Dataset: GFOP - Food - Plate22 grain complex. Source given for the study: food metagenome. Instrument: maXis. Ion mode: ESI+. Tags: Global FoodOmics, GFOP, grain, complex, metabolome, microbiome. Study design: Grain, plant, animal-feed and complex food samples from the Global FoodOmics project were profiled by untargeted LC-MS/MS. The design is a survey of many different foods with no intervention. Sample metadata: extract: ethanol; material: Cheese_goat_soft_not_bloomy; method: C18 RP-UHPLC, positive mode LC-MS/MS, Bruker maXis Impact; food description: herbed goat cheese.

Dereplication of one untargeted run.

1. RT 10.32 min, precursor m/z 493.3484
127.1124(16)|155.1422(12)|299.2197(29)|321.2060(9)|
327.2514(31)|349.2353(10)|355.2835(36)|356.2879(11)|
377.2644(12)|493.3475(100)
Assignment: Ion C27H50NaO6+, likely [M+Na]+ of C27H50O6; structure open. Likely class: Glycerolipids. (p = 1.00).
Fragment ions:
  127.1124: C8H15O+
  155.1422: C10H19O+
  321.2060: C17H30NaO4+
  349.2353: C19H34NaO4+
  377.2644: C21H38NaO4+
  493.3475: C27H50NaO6+ precursor

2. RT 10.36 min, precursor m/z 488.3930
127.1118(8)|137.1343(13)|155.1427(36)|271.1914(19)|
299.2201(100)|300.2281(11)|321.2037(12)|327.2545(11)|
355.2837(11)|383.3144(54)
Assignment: Tentative composition C27H54NO6+.
Fragment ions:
  127.1118: C8H15O+
  155.1427: C10H19O+
  271.1914: C15H27O4+
  299.2201: C17H31O4+
  327.2545: C19H35O4+
  355.2837: C21H39O4+
  383.3144: C23H43O4+

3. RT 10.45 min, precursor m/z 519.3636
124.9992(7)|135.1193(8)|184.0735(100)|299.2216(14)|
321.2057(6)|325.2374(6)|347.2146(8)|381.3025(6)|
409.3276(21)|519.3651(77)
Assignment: No confident match or formula.

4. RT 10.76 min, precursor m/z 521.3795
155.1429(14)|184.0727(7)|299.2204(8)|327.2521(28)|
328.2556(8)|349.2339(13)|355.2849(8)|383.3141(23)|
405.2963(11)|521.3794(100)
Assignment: Ion C29H54NaO6+, likely [M+Na]+ of C29H54O6; structure open. (p = 0.97).
Fragment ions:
  155.1429: C10H19O+
  349.2339: C19H34NaO4+
  405.2963: C23H42NaO4+
  521.3794: C29H54NaO6+ precursor

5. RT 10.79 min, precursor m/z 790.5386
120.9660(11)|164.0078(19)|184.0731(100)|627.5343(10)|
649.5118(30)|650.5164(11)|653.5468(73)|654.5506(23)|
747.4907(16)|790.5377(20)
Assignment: Composition C45H77NO8P+; not identified further. Likely class: Glycerophospholipids. (p = 0.93).
Fragment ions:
  184.0731: C5H15NO4P+
  627.5343: C41H71O4+
  747.4907: C43H72O8P+ (C2H5N lost)
  790.5377: C45H77NO8P+ precursor
